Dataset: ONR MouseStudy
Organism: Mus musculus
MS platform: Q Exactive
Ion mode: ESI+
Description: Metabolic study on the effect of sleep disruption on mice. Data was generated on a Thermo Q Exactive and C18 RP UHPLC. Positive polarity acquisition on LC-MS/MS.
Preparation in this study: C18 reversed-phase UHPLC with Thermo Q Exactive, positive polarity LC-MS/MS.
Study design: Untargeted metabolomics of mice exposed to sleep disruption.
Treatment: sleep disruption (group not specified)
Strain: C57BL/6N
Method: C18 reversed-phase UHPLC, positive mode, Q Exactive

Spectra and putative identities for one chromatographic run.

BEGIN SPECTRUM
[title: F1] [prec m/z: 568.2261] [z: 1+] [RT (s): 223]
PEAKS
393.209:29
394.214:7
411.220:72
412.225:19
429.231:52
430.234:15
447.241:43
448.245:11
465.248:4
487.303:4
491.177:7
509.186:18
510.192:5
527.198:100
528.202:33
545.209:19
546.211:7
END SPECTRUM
Not annotated.

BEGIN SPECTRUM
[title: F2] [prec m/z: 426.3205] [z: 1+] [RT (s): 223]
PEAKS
81.070:4 "C6H9+"
95.086:4 "C7H11+"
107.086:5 "C8H11+"
145.101:5 "C11H13+"
147.117:5 "C11H15+"
159.117:7 "C12H15+"
161.132:4 "C12H17+"
199.148:4 "C15H19+"
213.164:6 "C16H21+"
245.153:7
319.241:5
337.253:7 "C24H33O+ (loss of H11NO4)"
355.263:100 "C24H35O2+ (loss of H9NO3)"
356.267:28
373.274:30 "C24H37O3+ (loss of 2 H2O + NH3)"
374.277:9
END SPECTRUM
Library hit: cholic acid; C24H40O5; [M+NH4]+; CC(CCC(=O)O)C1CCC2C3C(O)CC4CC(O)CCC4(C)C3CC(O)C12C.

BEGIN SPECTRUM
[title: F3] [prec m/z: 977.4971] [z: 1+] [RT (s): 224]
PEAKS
213.164:5 "C16H21+"
337.252:5 "C24H33O+"
355.263:100 "C24H35O2+"
356.267:23
373.274:74 "C24H37O3+"
374.277:17
END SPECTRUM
The ion is C48H81O16S2+. Estimated probability 1.00.
Ranked candidates for C24H40O8S [2M+H]+: Cholic acid 3-sulfate, CC(CCC(=O)O)C1CCC2C3C(O)CC4CC(OS(=O)(=O)O)CCC4(C)C3CC(O)C12C 13%; none of these 87%

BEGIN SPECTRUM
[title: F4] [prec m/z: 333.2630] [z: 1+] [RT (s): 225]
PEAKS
67.055:48 "C5H7+"
69.070:21 "C5H9+"
81.070:85 "C6H9+"
83.086:17 "C6H11+"
93.070:21 "C7H9+"
95.086:93 "C7H11+"
107.085:21 "C8H11+"
109.101:61 "C8H13+"
121.101:31 "C9H13+"
123.117:35 "C9H15+"
135.117:27 "C10H15+"
137.132:15 "C10H17+"
147.117:17 "C11H15+"
161.133:17 "C12H17+"
243.211:16 "C18H27+ (loss of H10O5)"
261.221:36 "C18H29O+ (loss of H8O4)"
279.231:100 "C18H31O2+ (loss of 3 H2O)"
280.235:25
END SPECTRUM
Likely formula C18H36O5 ([M+H]+, ion C18H37O5+). Estimated probability 0.97.
Ranked candidates for C18H36O5 [M+H]+: CCCCCC(O)C(O)CC(O)CCCCCCCCC(=O)O (in silico) 5%; 9,10,13-trihydroxystearic acid, CCCCCC(O)CCC(O)C(O)CCCCCCCC(=O)O 4%; 9,12,13-trihydroxyoctadecanoic acid, CCCCCC(O)C(O)CCC(O)CCCCCCCC(=O)O (in silico) 3%; none of these 88%

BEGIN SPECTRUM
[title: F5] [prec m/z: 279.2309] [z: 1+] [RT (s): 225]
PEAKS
55.055:15 "C4H7+"
67.055:54 "C5H7+"
69.070:23 "C5H9+"
79.054:15 "C6H7+"
81.070:87 "C6H9+"
83.086:20 "C6H11+"
93.070:22 "C7H9+"
95.086:96 "C7H11+"
107.086:23 "C8H11+"
109.101:52 "C8H13+"
121.101:33 "C9H13+"
123.117:28 "C9H15+"
135.117:29 "C10H15+"
137.132:19 "C10H17+"
147.117:19 "C11H15+"
161.133:16 "C12H17+"
261.221:40 "C18H29O+ (loss of H2O)"
279.231:100 "C18H31O2+ precursor"
END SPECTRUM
The ion is C18H31O2+. Class: Fatty Acyls. Estimated probability 1.00.

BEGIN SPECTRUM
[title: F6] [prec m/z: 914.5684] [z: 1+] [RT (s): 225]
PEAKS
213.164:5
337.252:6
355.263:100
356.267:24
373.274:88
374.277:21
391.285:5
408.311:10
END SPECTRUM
No confident match or formula.

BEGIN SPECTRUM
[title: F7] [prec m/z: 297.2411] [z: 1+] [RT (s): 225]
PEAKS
67.055:40 "C5H7+"
69.070:21 "C5H9+"
81.070:73 "C6H9+"
93.070:24 "C7H9+"
95.086:75 "C7H11+"
97.101:14 "C7H13+"
107.086:20 "C8H11+"
109.101:47 "C8H13+"
121.101:25 "C9H13+"
123.117:26 "C9H15+"
135.117:26 "C10H15+"
137.133:14 "C10H17+"
145.101:13 "C11H13+"
147.117:15 "C11H15+"
243.210:15 "C18H27+ (loss of 3 H2O)"
261.221:35 "C18H29O+ (loss of 2 H2O)"
279.231:100 "C18H31O2+ (loss of H2O)"
280.235:21
END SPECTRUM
The ion is C18H33O3+. Estimated probability 1.00.

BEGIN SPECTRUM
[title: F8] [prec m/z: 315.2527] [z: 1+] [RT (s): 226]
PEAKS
67.055:36 "C5H7+"
69.070:19 "C5H9+"
81.070:64 "C6H9+"
93.070:23 "C7H9+"
95.086:81 "C7H11+"
107.085:20 "C8H11+"
109.101:48 "C8H13+"
121.101:28 "C9H13+"
123.117:24 "C9H15+"
133.101:17
135.117:24 "C10H15+"
137.133:17 "C10H17+"
147.117:17 "C11H15+"
251.179:18
261.221:34 "C18H29O+ (loss of 3 H2O)"
269.189:23
279.232:100 "C18H31O2+ (loss of 2 H2O)"
280.235:28
END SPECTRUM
Likely formula C18H34O4 ([M+H]+, ion C18H35O4+). Estimated probability 0.79.
Ranked candidates for C18H34O4 [M+H]+: 18-hydroxy-(9,10)-epoxy-octadecanoate, O=C(O)CCCCCCCC1OC1CCCCCCCCO 10%; none of these 90%

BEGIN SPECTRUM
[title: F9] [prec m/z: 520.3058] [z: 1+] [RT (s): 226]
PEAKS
81.070:50 "C6H9+"
93.070:47 "C7H9+"
95.086:61 "C7H11+"
107.086:46 "C8H11+"
109.101:46 "C8H13+"
119.086:45 "C9H11+"
121.101:54 "C9H13+"
126.022:100 "C2H8NO3S+"
145.101:49 "C11H13+"
147.117:51 "C11H15+"
157.101:41 "C12H13+"
159.117:75 "C12H15+"
161.133:44 "C12H17+"
173.133:56 "C13H17+"
175.148:51 "C13H19+"
187.148:56 "C14H19+"
253.194:41
520.305:65 "C29H46NO5S+ precursor"
END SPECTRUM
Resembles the [M+H-2H2O]+ spectrum of (((7a,12b)-7,12-dihydroxy-24-oxocholan-24-yl)amino)ethanesulfonic acid (CC(CCC(=O)NCCS(=O)(=O)O)C1CCC2C3C(O)CC4CCCCC4(C)C3CC(O)C12C, m/z 464.2829); the precursor differs by +C3H4O. Ion formula C29H46NO5S+. The link is tentative.

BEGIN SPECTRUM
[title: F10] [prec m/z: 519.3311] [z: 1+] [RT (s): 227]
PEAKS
81.070:55 "C6H9+"
95.085:63 "C7H11+"
107.085:55 "C8H11+"
119.086:69 "C9H11+"
121.101:55 "C9H13+"
126.022:76
133.101:60
145.101:79 "C11H13+"
147.117:62 "C11H15+"
159.117:100 "C12H15+"
161.133:51 "C12H17+"
171.117:52 "C13H15+"
173.133:78 "C13H17+"
175.148:82 "C13H19+"
187.148:83 "C14H19+"
197.132:54 "C15H17+"
199.148:51 "C15H19+"
233.154:69 "C15H21O2+"
END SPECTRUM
Best ion formula, uncertain: C30H47O7+. Estimated probability 0.88.

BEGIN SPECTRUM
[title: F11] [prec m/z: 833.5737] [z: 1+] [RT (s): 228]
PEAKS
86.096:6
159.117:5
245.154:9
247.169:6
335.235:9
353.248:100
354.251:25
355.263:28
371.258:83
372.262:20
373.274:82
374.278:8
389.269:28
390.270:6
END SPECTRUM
No confident match or formula.

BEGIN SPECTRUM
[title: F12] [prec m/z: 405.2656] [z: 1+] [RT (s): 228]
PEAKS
95.086:20 "C7H11+"
107.086:16 "C8H11+"
145.101:15 "C11H13+"
209.132:32 "C16H17+"
213.163:24 "C16H21+"
227.143:28 "C16H19O+"
229.158:28 "C16H21O+"
323.237:67 "C23H31O+ (loss of CH6O4)"
324.240:19
333.221:22 "C24H29O+ (loss of H8O4)"
341.248:18 "C23H33O2+ (loss of CH2O2 + H2O)"
351.232:80 "C24H31O2+ (loss of 3 H2O)"
352.236:28
369.242:100 "C24H33O3+ (loss of 2 H2O)"
370.246:27
387.253:46 "C24H35O4+ (loss of H2O)"
388.255:16
405.266:33 "C24H37O5+ precursor"
END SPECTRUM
Likely formula C24H36O5 ([M+H]+, ion C24H37O5+). Class: Steroids and steroid derivatives. Estimated probability 0.92.
Ranked candidates for C24H36O5 [M+H]+: 7beta-hydroxy-3,12-dioxo-5beta-cholan-24-oate, CC(CCC(=O)O)C1CCC2C3C(O)CC4CC(=O)CCC4(C)C3CC(=O)C12C 10%; none of these 90%

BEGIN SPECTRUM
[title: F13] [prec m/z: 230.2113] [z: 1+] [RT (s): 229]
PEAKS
55.055:22 "C4H7+"
57.070:23 "C4H9+"
69.070:55 "C5H9+"
81.070:40 "C6H9+"
83.086:50 "C6H11+"
95.086:50 "C7H11+"
97.065:26 "C6H9O+"
97.101:59 "C7H13+"
107.086:28 "C8H11+"
109.101:20 "C8H13+"
111.080:21 "C7H11O+"
121.101:53 "C9H13+"
125.096:23 "C8H13O+"
135.117:35 "C10H15+ (loss of C3H13NO2)"
139.112:22
177.164:100 "C13H21+ (loss of 2 H2O + NH3)"
195.174:60 "C13H23O+ (loss of H2O + NH3)"
212.201:30 "C13H26NO+ (loss of H2O)"
END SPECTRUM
The ion is C13H28NO2+. Class: Fatty Acyls. Estimated probability 0.99.

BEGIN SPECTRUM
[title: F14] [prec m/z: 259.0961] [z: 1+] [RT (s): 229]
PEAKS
119.049:4 "C8H7O+"
121.065:52 "C8H9O+"
122.068:5
137.060:12 "C8H9O2+"
149.060:100 "C9H9O2+"
150.063:10
165.055:21 "C9H9O3+ (loss of C6H6O)"
213.091:6 "C14H13O2+ (loss of CH2O2)"
259.096:9 "C15H15O4+ precursor"
END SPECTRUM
Best structure, with high confidence: O-Desmethylangolensin, CC(C(=O)c1ccc(O)cc1O)c1ccc(O)cc1 (C15H14O4, [M+H]+). Class: Stilbenes. Estimated probability 0.97.
Ranked candidates for C15H14O4 [M+H]+: O-Desmethylangolensin, CC(C(=O)c1ccc(O)cc1O)c1ccc(O)cc1 97%; none of these 3%

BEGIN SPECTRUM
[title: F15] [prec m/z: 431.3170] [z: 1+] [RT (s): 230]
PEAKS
81.070:13 "C6H9+"
93.070:11 "C7H9+"
95.086:19 "C7H11+"
105.070:12 "C8H9+"
107.086:14 "C8H11+"
119.086:13 "C9H11+"
121.101:11 "C9H13+"
133.101:10
145.101:16 "C11H13+"
147.117:13 "C11H15+"
159.117:18 "C12H15+"
199.148:11 "C15H19+"
213.164:14 "C16H21+"
227.180:13 "C17H23+"
241.195:13 "C18H25+"
255.210:11 "C19H27+"
413.305:100 "C27H41O3+ (loss of H2O)"
414.308:36
END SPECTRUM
The ion is C27H43O4+. Estimated probability 1.00.

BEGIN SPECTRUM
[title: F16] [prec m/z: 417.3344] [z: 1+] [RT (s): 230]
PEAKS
81.070:28 "C6H9+"
95.086:25 "C7H11+"
105.070:19 "C8H9+"
107.086:22 "C8H11+"
109.101:36 "C8H13+"
119.086:20 "C9H11+"
133.101:19
145.101:33 "C11H13+"
147.117:20 "C11H15+"
159.117:30 "C12H15+"
213.164:25 "C16H21+"
255.211:22 "C19H27+"
285.184:48
381.315:74 "C27H41O+ (loss of 2 H2O)"
382.319:23
399.326:100 "C27H43O2+ (loss of H2O)"
400.329:35
417.333:20 "C27H45O3+ precursor"
END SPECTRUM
The ion is C27H45O3+. Estimated probability 1.00.

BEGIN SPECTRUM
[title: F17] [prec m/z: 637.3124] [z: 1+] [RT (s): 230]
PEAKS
120.081:100 "C8H10N+"
127.086:6 "C6H11N2O+"
130.065:19 "C9H8N+"
159.092:28 "C10H11N2+"
170.060:8 "C11H8NO+"
186.128:21 "C13H16N+"
187.087:18 "C11H11N2O+"
188.071:62 "C11H10NO2+"
196.113:7 "C14H14N+"
205.097:66 "C11H13N2O2+"
206.101:8
213.139:13 "C14H17N2+"
241.133:37 "C15H17N2O+"
258.160:66 "C15H20N3O+"
259.163:9
286.154:36 "C16H20N3O2+"
352.166:70 "C20H22N3O3+"
353.168:13
END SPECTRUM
Likely formula C36H40N6O5 ([M+H]+, ion C36H41N6O5+). Estimated probability 0.99.
Ranked candidates for C36H40N6O5 [M+H]+: CC(C)C(NC(=O)C(N)Cc1c[nH]c2ccccc12)C(=O)NC(Cc1ccccc1)C(=O)NC(Cc1c[nH]c2ccccc12)C(=O)O (in silico) 12%; CC(C)C(N)C(=O)NC(Cc1c[nH]c2ccccc12)C(=O)NC(Cc1ccccc1)C(=O)NC(Cc1c[nH]c2ccccc12)C(=O)O (in silico) 4%; none of these 84%

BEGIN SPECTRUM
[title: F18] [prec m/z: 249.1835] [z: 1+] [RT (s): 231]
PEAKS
67.055:26 "C5H7+"
79.054:35 "C6H7+"
81.070:29 "C6H9+"
91.054:21 "C7H7+"
93.070:61 "C7H9+"
95.085:28 "C7H11+"
107.086:43 "C8H11+"
109.101:14 "C8H13+"
119.086:12 "C9H11+"
121.101:91 "C9H13+"
122.105:13
124.087:19
133.101:23
135.117:36 "C10H15+"
137.096:21 "C9H13O+"
213.164:13 "C16H21+ (loss of 2 H2O)"
231.175:18 "C16H23O+ (loss of H2O)"
249.185:100 "C16H25O2+ precursor"
END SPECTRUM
The ion is C16H25O2+. Estimated probability 1.00.

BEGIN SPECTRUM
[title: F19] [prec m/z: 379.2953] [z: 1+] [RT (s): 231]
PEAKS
67.055:8 "C5H7+"
69.070:5 "C5H9+"
70.065:5 "C4H8N+"
72.081:52 "C4H10N+"
81.070:8 "C6H9+"
93.070:4 "C7H9+"
95.085:12 "C7H11+"
98.060:4 "C5H8NO+"
109.101:8 "C8H13+"
121.101:4 "C9H13+"
133.101:4
245.190:4 "C17H25O+"
255.174:4
344.258:12 "C22H34NO2+ (loss of H2O + NH3)"
361.285:20 "C22H37N2O2+ (loss of H2O)"
362.267:13 "C22H36NO3+ (loss of NH3)"
363.273:4
379.295:100 "C22H39N2O3+ precursor"
END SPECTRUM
Likely formula C22H38N2O3 ([M+H]+, ion C22H39N2O3+). Estimated probability 0.84.

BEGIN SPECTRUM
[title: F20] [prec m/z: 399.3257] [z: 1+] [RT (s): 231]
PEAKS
81.070:39 "C6H9+"
93.070:16 "C7H9+"
95.086:23 "C7H11+"
105.070:17 "C8H9+"
107.086:25 "C8H11+"
109.101:39 "C8H13+"
121.101:17 "C9H13+"
127.112:17 "C8H15O+"
133.101:16
145.101:28 "C11H13+"
147.117:16 "C11H15+"
159.117:31 "C12H15+"
213.164:20 "C16H21+"
255.210:16 "C19H27+"
273.130:19
381.315:100 "C27H41O+ (loss of H2O)"
382.319:35
399.325:38 "C27H43O2+ precursor"
END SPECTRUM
The ion is C27H43O2+. Estimated probability 0.99.
